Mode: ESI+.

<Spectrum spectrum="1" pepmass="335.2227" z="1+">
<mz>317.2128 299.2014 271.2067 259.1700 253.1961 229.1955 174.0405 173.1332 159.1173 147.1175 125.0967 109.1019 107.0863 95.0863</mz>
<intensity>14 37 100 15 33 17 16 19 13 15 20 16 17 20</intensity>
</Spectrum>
Ion formula C20H31O4+; adduct and structure open. Estimated probability 1.00. It comes off at 884 s.
Assigned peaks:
- 95.0863: C7H11+
- 107.0863: C8H11+
- 109.1019: C8H13+
- 125.0967: C8H13O+
- 147.1175: C11H15+
- 159.1173: C12H15+
- 173.1332: C13H17+
- 229.1955: C17H25+
- 253.1961: C19H25+ (CH6O4 lost)
- 259.1700: C17H23O2+ (C3H8O2 lost)
- 271.2067: C19H27O+ (CH2O2 + H2O lost)
- 299.2014: C20H27O2+ (2 H2O lost)
- 317.2128: C20H29O3+ (H2O lost)

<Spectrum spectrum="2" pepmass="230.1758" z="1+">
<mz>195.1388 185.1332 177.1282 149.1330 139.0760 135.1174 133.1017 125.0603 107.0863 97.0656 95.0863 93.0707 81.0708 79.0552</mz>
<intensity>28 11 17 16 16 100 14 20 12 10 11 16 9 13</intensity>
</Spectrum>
C12H24NO3+; most likely C12H20O3 as [M+NH4]+. No structure assigned. Estimated probability 0.98. It comes off at 884 s.
Possible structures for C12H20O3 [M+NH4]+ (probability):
- Dihydrojasmonic Acid, CCCCCC1C(=O)CCC1CC(=O)O 33%
- other 67%
Assigned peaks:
- 79.0552: C6H7+
- 81.0708: C6H9+
- 93.0707: C7H9+
- 95.0863: C7H11+
- 97.0656: C6H9O+
- 107.0863: C8H11+
- 125.0603: C7H9O2+
- 133.1017: C10H13+ (C2H11NO3 lost)
- 135.1174: C10H15+ (C2H9NO3 lost)
- 149.1330: C11H17+ (CH7NO3 lost)
- 177.1282: C12H17O+ (2 H2O + NH3 lost)
- 195.1388: C12H19O2+ (H2O + NH3 lost)

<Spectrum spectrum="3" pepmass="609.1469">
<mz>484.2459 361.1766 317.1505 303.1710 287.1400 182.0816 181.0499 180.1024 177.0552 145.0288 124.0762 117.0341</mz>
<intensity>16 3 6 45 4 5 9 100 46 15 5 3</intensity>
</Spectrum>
Not annotated. It comes off at 883 s.

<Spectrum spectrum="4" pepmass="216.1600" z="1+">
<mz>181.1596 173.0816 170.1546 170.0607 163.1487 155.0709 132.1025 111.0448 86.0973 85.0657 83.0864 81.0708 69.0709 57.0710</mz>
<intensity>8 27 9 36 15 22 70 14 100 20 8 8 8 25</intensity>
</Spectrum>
C11H22NO3+; most likely C11H21NO3 as [M+H]+. No structure assigned. Likely class: Carboxylic acids and derivatives. Estimated probability 0.98. It comes off at 883 s.
Assigned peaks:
- 57.0710: C4H9+
- 69.0709: C5H9+
- 81.0708: C6H9+
- 83.0864: C6H11+
- 85.0657: C5H9O+
- 86.0973: C5H12N+
- 111.0448: C6H7O2+
- 132.1025: C6H14NO2+ (C5H8O lost)
- 170.1546: C10H20NO+ (CH2O2 lost)

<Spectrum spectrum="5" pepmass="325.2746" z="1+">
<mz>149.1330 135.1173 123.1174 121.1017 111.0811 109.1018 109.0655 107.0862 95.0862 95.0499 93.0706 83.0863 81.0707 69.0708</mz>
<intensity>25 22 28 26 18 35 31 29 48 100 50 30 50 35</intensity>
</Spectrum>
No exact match. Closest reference: Chaulmoogric Acid, O=C(O)CCCCCCCCCCCCC1C=CCC1 ([M+H]+ 281.2475), shifted by +44.0262 (+C2H4O). (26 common, 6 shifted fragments) Likely C20H36O3, observed as [M+H]+. The link is tentative. It comes off at 884 s.
Assigned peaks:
- 69.0708: C5H9+
- 81.0707: C6H9+
- 83.0863: C6H11+
- 93.0706: C7H9+
- 95.0499: C6H7O+
- 95.0862: C7H11+
- 107.0862: C8H11+
- 109.0655: C7H9O+
- 109.1018: C8H13+
- 111.0811: C7H11O+
- 121.1017: C9H13+
- 123.1174: C9H15+
- 135.1173: C10H15+
- 149.1330: C11H17+

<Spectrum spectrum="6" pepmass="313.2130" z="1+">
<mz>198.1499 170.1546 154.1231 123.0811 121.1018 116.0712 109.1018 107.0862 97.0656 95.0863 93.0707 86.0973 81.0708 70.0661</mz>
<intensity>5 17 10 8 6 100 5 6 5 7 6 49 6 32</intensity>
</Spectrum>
C16H29N2O4+; most likely C16H28N2O4 as [M+H]+. No structure assigned. Estimated probability 0.99. It comes off at 881 s.
Assigned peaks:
- 70.0661: C4H8N+
- 81.0708: C6H9+
- 86.0973: C5H12N+
- 93.0707: C7H9+
- 95.0863: C7H11+
- 97.0656: C6H9O+
- 107.0862: C8H11+
- 109.1018: C8H13+
- 116.0712: C5H10NO2+
- 121.1018: C9H13+
- 123.0811: C8H11O+
- 154.1231: C9H16NO+
- 170.1546: C10H20NO+
- 198.1499: C11H20NO2+

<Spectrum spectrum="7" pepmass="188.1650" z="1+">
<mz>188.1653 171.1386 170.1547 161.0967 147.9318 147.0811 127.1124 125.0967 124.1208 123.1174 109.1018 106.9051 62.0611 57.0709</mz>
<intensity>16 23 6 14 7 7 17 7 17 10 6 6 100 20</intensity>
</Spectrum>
Ion formula C10H22NO2+; adduct and structure open. Estimated probability 1.00. It comes off at 883 s.
Assigned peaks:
- 57.0709: C4H9+
- 62.0611: C2H8NO+
- 109.1018: C8H13+ (C2H9NO2 lost)
- 123.1174: C9H15+ (CH7NO2 lost)
- 125.0967: C8H13O+ (C2H9NO lost)
- 127.1124: C8H15O+ (C2H7NO lost)
- 170.1547: C10H20NO+ (H2O lost)
- 171.1386: C10H19O2+ (NH3 lost)
- 188.1653: precursor

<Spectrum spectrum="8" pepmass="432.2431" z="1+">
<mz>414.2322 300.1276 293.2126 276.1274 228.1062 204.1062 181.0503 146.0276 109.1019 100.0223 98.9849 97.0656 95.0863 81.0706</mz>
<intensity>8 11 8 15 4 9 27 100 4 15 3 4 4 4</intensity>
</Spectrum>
Formula only (level 4): C21H37NO6S, [M+H]+. It comes off at 881 s.
Assigned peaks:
- 95.0863: C7H11+
- 100.0223: C4H6NS+
- 109.1019: C8H13+
- 146.0276: C5H8NO2S+
- 181.0503: C9H9O4+
- 204.1062: C9H18NO2S+
- 228.1062: C11H18NO2S+
- 276.1274: C12H22NO4S+
- 293.2126: C18H29O3+
- 300.1276: C14H22NO4S+
- 414.2322: C21H36NO5S+ (H2O lost)

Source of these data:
Source: Mus musculus
MS platform: Q-Exactive
Study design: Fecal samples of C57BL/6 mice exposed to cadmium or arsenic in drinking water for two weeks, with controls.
Medium: drinking water
Time: 2 weeks exposure
Material: feces
Strain: C57BL/6
Method: nanoLC Q-Exactive positive DDA
Title: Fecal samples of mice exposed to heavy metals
